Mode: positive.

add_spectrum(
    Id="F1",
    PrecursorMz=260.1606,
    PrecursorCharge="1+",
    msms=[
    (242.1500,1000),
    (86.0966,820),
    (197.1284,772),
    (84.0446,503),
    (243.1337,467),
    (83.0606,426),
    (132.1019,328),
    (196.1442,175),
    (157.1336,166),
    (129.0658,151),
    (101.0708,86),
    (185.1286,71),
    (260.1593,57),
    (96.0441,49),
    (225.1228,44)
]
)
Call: Ion C11H22N3O4+, likely [M+H]+ of C11H21N3O4; structure open. Likely class: Carboxylic acids and derivatives. Estimated probability 0.99. Retention time: 2.9 min. Energy setting: 30.
Ranked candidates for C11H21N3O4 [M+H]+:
  Gln-Ile, CCC(C)C(NC(=O)C(N)CCC(N)=O)C(=O)O 0.10
  Gln-Leu, CC(C)CC(NC(=O)C(N)CCC(N)=O)C(=O)O 0.06
  none of these 0.84
Fragment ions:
  83.0606 C4H7N2+
  84.0446 C4H6NO+
  86.0966 C5H12N+
  96.0441 C5H6NO+
  101.0708 C4H9N2O+
  129.0658 C5H9N2O2+
  132.1019 C6H14NO2+
  157.1336 C8H17N2O+
  185.1286 C9H17N2O2+
  196.1442 C10H18N3O+
  197.1284 C10H17N2O2+
  225.1228 C11H17N2O3+
  242.1500 C11H20N3O3+
  243.1337 C11H19N2O4+
  260.1593 precursor

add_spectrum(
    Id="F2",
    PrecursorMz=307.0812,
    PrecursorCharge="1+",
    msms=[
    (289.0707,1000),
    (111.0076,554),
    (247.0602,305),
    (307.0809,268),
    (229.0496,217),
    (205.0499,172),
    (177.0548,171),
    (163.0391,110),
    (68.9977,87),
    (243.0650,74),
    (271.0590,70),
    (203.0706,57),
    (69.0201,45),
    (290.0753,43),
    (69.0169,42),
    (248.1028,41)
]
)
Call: Ion C15H15O7+, likely [M+H]+ of C15H14O7; structure open. Estimated probability 0.84. Retention time: 2.9 min. Energy setting: 30.
Fragment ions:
  68.9977 C3HO2+
  111.0076 C5H3O3+
  163.0391 C9H7O3+
  177.0548 C10H9O3+
  203.0706 C12H11O3+
  205.0499 C11H9O4+
  229.0496 C13H9O4+
  243.0650 C14H11O4+
  247.0602 C13H11O5+
  271.0590 C15H11O5+
  289.0707 C15H13O6+
  307.0809 precursor

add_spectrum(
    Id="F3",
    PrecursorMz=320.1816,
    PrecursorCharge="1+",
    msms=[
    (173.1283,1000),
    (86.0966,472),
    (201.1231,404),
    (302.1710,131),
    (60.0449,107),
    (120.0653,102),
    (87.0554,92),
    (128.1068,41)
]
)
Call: Ion C13H26N3O6+, likely [M+H]+ of C13H25N3O6; structure open. Likely class: Polypeptides. Estimated probability 0.99. Retention time: 3.2 min. Energy setting: 30.
Ranked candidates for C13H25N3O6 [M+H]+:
  Ser-Ile-Thr, CCC(C)C(NC(=O)C(N)CO)C(=O)NC(C(=O)O)C(C)O 0.43
  Ser-Leu-Thr, CC(C)CC(NC(=O)C(N)CO)C(=O)NC(C(=O)O)C(C)O 0.07
  none of these 0.50
Fragment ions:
  60.0449 C2H6NO+
  86.0966 C5H12N+
  87.0554 C3H7N2O+
  120.0653 C4H10NO3+
  128.1068 C7H14NO+
  173.1283 C8H17N2O2+
  201.1231 C9H17N2O3+
  302.1710 C13H24N3O5+

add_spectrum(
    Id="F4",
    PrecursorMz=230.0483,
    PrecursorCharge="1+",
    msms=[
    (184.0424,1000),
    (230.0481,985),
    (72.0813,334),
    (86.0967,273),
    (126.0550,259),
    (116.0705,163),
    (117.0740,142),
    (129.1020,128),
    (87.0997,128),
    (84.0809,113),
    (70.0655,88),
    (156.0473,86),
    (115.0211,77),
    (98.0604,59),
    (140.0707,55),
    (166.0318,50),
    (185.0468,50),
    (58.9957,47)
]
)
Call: Composition C9H12NO4S+; not identified further. Estimated probability 0.91. Retention time: 3.3 min. Energy setting: 30.
Fragment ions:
  58.9957 C2H3S+
  70.0655 C4H8N+
  84.0809 C5H10N+
  98.0604 C5H8NO+
  115.0211 C5H7OS+
  116.0705 C5H10NO2+
  126.0550 C6H8NO2+
  140.0707 C7H10NO2+
  156.0473 C7H10NOS+
  166.0318 C8H8NOS+
  184.0424 C8H10NO2S+
  230.0481 precursor

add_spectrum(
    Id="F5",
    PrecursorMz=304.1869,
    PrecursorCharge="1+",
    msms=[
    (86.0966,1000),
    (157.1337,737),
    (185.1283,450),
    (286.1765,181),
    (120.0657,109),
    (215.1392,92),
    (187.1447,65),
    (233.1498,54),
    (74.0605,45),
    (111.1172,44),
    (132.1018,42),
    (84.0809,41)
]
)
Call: Ion C13H26N3O5+, likely [M+H]+ of C13H25N3O5; structure open. Estimated probability 0.97. Retention time: 3.4 min. Energy setting: 30.
Fragment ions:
  74.0605 C3H8NO+
  84.0809 C5H10N+
  86.0966 C5H12N+
  111.1172 C8H15+
  120.0657 C4H10NO3+
  132.1018 C6H14NO2+
  157.1337 C8H17N2O+
  185.1283 C9H17N2O2+
  187.1447 C9H19N2O2+
  215.1392 C10H19N2O3+
  233.1498 C10H21N2O4+
  286.1765 C13H24N3O4+

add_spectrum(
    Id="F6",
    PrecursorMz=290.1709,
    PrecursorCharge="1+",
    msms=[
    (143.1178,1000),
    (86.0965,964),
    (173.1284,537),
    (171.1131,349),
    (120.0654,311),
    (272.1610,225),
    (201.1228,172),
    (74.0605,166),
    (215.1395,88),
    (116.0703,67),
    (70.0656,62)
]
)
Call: Ion C12H24N3O5+, likely [M+H]+ of C12H23N3O5; structure open. Likely class: Carboxylic acids and derivatives. Estimated probability 0.99. Retention time: 3.4 min. Energy setting: 30.
Ranked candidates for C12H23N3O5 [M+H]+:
  Leu-Ser-Ala, CC(C)CC(N)C(=O)NC(CO)C(=O)NC(C)C(=O)O 0.08
  Ser-Leu-Ala, CC(C)CC(NC(=O)C(N)CO)C(=O)NC(C)C(=O)O 0.07
  Gly-Leu-Thr, CC(C)CC(NC(=O)CN)C(=O)NC(C(=O)O)C(C)O 0.06
  none of these 0.79
Fragment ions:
  70.0656 C4H8N+
  74.0605 C3H8NO+
  86.0965 C5H12N+
  116.0703 C5H10NO2+
  120.0654 C4H10NO3+
  143.1178 C7H15N2O+
  171.1131 C8H15N2O2+
  173.1284 C8H17N2O2+
  201.1228 C9H17N2O3+
  215.1395 C10H19N2O3+
  272.1610 C12H22N3O4+

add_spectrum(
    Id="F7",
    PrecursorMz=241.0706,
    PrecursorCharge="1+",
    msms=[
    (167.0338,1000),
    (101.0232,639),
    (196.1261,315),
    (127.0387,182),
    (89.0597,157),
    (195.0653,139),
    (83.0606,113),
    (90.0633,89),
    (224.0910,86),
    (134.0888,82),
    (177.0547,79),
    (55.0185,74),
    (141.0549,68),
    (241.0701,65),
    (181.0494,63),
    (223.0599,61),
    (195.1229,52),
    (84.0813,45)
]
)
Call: Composition C11H13O6+; not identified further. Estimated probability 0.95. Retention time: 3.4 min. Energy setting: 30.
Fragment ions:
  55.0185 C3H3O+
  89.0597 C4H9O2+
  101.0232 C4H5O3+
  127.0387 C6H7O3+
  141.0549 C7H9O3+
  167.0338 C8H7O4+
  177.0547 C10H9O3+
  181.0494 C9H9O4+
  195.0653 C10H11O4+
  223.0599 C11H11O5+
  241.0701 precursor

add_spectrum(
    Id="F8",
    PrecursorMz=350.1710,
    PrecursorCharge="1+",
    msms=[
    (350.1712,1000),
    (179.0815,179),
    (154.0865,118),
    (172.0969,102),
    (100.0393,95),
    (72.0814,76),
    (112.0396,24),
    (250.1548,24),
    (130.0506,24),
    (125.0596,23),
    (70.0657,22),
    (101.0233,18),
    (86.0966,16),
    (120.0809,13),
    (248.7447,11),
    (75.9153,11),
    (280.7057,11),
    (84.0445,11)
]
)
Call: Ion C17H24N3O5+, likely [M+H]+ of C17H23N3O5; structure open. Estimated probability 0.80. Retention time: 3.7 min. Energy setting: 30.
Fragment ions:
  70.0657 C4H8N+
  72.0814 C4H10N+
  84.0445 C4H6NO+
  86.0966 C5H12N+
  100.0393 C4H6NO2+
  101.0233 C4H5O3+
  112.0396 C5H6NO2+
  120.0809 C8H10N+
  125.0596 C7H9O2+
  130.0506 C5H8NO3+
  154.0865 C8H12NO2+
  172.0969 C8H14NO3+
  179.0815 C9H11N2O2+
  250.1548 C13H20N3O2+
  350.1712 precursor

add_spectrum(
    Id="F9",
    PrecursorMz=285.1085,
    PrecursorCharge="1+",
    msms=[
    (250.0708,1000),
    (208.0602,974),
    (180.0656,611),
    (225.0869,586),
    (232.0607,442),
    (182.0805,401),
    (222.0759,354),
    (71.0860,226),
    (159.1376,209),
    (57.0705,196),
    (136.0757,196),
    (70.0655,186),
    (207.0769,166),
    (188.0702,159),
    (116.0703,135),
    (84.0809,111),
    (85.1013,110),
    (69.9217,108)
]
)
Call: Composition C12H17N2O6+; not identified further. Estimated probability 0.99. Retention time: 3.8 min. Energy setting: 30.
Fragment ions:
  57.0705 C4H9+
  70.0655 C4H8N+
  71.0860 C5H11+
  84.0809 C5H10N+
  85.1013 C6H13+
  116.0703 C5H10NO2+
  136.0757 C8H10NO+
  180.0656 C9H10NO3+
  182.0805 C9H12NO3+
  188.0702 C11H10NO2+
  207.0769 C10H11N2O3+
  208.0602 C10H10NO4+
  222.0759 C11H12NO4+
  225.0869 C10H13N2O4+
  232.0607 C12H10NO4+
  250.0708 C12H12NO5+

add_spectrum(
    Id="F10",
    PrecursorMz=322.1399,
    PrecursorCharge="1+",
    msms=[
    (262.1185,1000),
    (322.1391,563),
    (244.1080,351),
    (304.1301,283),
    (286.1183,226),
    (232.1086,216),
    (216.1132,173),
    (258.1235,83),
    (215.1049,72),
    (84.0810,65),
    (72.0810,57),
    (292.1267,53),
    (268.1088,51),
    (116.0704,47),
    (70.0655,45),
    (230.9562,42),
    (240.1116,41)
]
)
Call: Ion C15H20N3O5+, likely [M+H]+ of C15H19N3O5; structure open. Estimated probability 0.93. Retention time: 3.9 min. Energy setting: 30.
Fragment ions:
  70.0655 C4H8N+
  72.0810 C4H10N+
  84.0810 C5H10N+
  116.0704 C5H10NO2+
  216.1132 C12H14N3O+
  232.1086 C12H14N3O2+
  244.1080 C13H14N3O2+
  258.1235 C14H16N3O2+
  262.1185 C13H16N3O3+
  268.1088 C15H14N3O2+
  286.1183 C15H16N3O3+
  304.1301 C15H18N3O4+
  322.1391 precursor

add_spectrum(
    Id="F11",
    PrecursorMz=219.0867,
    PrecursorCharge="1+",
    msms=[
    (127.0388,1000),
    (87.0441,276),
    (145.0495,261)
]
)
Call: Tentative composition C9H15O6+. Estimated probability 0.76. Retention time: 3.9 min. Energy setting: 30.
Fragment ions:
  87.0441 C4H7O2+
  127.0388 C6H7O3+
  145.0495 C6H9O4+

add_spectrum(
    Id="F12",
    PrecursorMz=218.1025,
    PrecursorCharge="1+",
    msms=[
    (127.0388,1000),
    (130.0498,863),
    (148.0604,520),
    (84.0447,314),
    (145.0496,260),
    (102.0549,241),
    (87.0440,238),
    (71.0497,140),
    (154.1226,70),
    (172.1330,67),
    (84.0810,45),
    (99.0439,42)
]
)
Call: Ion C9H16NO5+, likely [M+H]+ of C9H15NO5; structure open. Likely class: Carboxylic acids and derivatives. Estimated probability 0.92. Retention time: 3.9 min. Energy setting: 30.
Ranked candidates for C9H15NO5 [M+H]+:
  2-(butanoylamino)pentanedioic acid, CCCC(=O)NC(CCC(=O)O)C(=O)O 0.41
  none of these 0.59
Fragment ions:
  71.0497 C4H7O+
  84.0447 C4H6NO+
  84.0810 C5H10N+
  87.0440 C4H7O2+
  99.0439 C5H7O2+
  102.0549 C4H8NO2+
  127.0388 C6H7O3+
  130.0498 C5H8NO3+
  145.0496 C6H9O4+
  148.0604 C5H10NO4+

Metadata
Instrument: Thermo Scientific Q Exactive Plus
Accession: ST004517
